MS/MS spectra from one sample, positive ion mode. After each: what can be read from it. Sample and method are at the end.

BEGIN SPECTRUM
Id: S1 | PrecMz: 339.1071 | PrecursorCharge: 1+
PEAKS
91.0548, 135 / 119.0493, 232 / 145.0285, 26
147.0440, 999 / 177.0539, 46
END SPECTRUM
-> Ion formula C16H19O8+; adduct and structure open. Collision energy 27.5.
Peaks: m/z 177.0539 C10H9O3+ | m/z 147.0440 C9H7O2+ | m/z 119.0493 C8H7O+ | m/z 91.0548 C7H7+

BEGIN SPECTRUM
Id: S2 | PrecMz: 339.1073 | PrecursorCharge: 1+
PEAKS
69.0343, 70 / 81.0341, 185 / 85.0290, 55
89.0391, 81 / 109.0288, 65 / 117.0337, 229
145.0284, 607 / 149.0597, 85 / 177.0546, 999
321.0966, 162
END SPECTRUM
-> Ion formula C16H19O8+; adduct and structure open. Likely class: Cinnamic acids and derivatives. Collision energy 27.5.
Peaks: m/z 321.0966 C16H17O7+ (loss of H2O) | m/z 177.0546 C10H9O3+ | m/z 149.0597 C9H9O2+ | m/z 145.0284 C9H5O2+ | m/z 117.0337 C8H5O+ | m/z 109.0288 C6H5O2+ | m/z 89.0391 C7H5+ | m/z 85.0290 C4H5O2+ | m/z 81.0341 C5H5O+ | m/z 69.0343 C4H5O+

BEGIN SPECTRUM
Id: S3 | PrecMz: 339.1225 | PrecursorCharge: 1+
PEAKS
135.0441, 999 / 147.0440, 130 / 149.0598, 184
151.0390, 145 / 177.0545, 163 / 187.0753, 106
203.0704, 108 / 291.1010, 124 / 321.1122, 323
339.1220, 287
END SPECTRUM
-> Ion formula C20H19O5+; adduct and structure open. Collision energy 27.5.
Peaks: m/z 339.1220 precursor | m/z 321.1122 C20H17O4+ (loss of H2O) | m/z 291.1010 C19H15O3+ (loss of CH4O2) | m/z 203.0704 C12H11O3+ | m/z 187.0753 C12H11O2+ | m/z 177.0545 C10H9O3+ | m/z 151.0390 C8H7O3+ | m/z 149.0598 C9H9O2+ | m/z 147.0440 C9H7O2+ | m/z 135.0441 C8H7O2+

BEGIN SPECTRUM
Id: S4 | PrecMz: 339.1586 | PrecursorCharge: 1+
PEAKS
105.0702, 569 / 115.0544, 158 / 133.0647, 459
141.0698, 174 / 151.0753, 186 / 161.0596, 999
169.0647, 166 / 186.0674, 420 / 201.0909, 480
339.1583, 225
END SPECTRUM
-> Ion formula C21H23O4+; adduct and structure open. Collision energy 27.5.
Peaks: m/z 339.1583 precursor | m/z 201.0909 C13H13O2+ | m/z 186.0674 C12H10O2+• | m/z 169.0647 C12H9O+ | m/z 161.0596 C10H9O2+ | m/z 151.0753 C9H11O2+ | m/z 141.0698 C11H9+ | m/z 133.0647 C9H9O+ | m/z 115.0544 C9H7+ | m/z 105.0702 C8H9+

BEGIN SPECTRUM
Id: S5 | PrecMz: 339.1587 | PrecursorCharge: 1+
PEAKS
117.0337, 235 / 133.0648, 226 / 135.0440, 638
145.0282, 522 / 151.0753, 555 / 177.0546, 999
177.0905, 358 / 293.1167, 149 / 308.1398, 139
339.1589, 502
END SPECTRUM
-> Ion formula C21H23O4+; adduct and structure open. Collision energy 27.5.
Peaks: m/z 339.1589 precursor | m/z 293.1167 C19H17O3+ (loss of C2H6O) | m/z 177.0905 C11H13O2+ | m/z 177.0546 C10H9O3+ | m/z 151.0753 C9H11O2+ | m/z 145.0282 C9H5O2+ | m/z 135.0440 C8H7O2+ | m/z 133.0648 C9H9O+ | m/z 117.0337 C8H5O+

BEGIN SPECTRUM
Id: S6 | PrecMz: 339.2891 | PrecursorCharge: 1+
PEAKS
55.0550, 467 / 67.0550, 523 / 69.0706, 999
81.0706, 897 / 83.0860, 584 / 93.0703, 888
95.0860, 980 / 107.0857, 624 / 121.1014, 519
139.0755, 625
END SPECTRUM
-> Ion C21H39O3+, likely [M+H-H2O]+ of C21H40O4; structure open. Likely class: Glycerolipids. Collision energy 27.5.
Peaks: m/z 139.0755 C8H11O2+ | m/z 121.1014 C9H13+ | m/z 107.0857 C8H11+ | m/z 95.0860 C7H11+ | m/z 93.0703 C7H9+ | m/z 83.0860 C6H11+ | m/z 81.0706 C6H9+ | m/z 69.0706 C5H9+ | m/z 67.0550 C5H7+ | m/z 55.0550 C4H7+

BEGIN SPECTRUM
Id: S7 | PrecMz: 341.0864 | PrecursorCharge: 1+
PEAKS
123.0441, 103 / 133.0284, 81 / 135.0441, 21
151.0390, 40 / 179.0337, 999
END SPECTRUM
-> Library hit: Esculin; C15H16O9; [M+H]+; O=c1ccc2cc(OC3OC(CO)C(O)C(O)C3O)c(O)cc2o1. Alternative with the same formula: Cichoriin (O=c1ccc2cc(O)c(OC3OC(CO)C(O)C(O)C3O)cc2o1). Belongs to Coumarins and derivatives. Collision energy 27.5.
Peaks: m/z 179.0337 C9H7O4+ | m/z 151.0390 C8H7O3+ | m/z 135.0441 C8H7O2+ | m/z 133.0284 C8H5O2+ | m/z 123.0441 C7H7O2+

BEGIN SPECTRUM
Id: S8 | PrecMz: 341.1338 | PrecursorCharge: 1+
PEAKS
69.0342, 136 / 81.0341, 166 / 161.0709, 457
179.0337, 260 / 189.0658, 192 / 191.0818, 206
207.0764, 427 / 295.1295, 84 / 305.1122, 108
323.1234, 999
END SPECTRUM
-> Ion C15H21N2O7+, likely [M+H]+ of C15H20N2O7; structure open. Collision energy 27.5.
Peaks: m/z 323.1234 C15H19N2O6+ (loss of H2O) | m/z 295.1295 C14H19N2O5+ (loss of CH2O2) | m/z 207.0764 C10H11N2O3+ | m/z 191.0818 C10H11N2O2+ | m/z 189.0658 C10H9N2O2+ | m/z 179.0337 C9H7O4+ | m/z 161.0709 C9H9N2O+ | m/z 81.0341 C5H5O+ | m/z 69.0342 C4H5O+

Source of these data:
Species named by the depositors: Cinnamomum camphora
Instrument: Q Exactive
Data set: Reference metabolome of Cinnamomum camphora, several tissues, redundant spectra removed
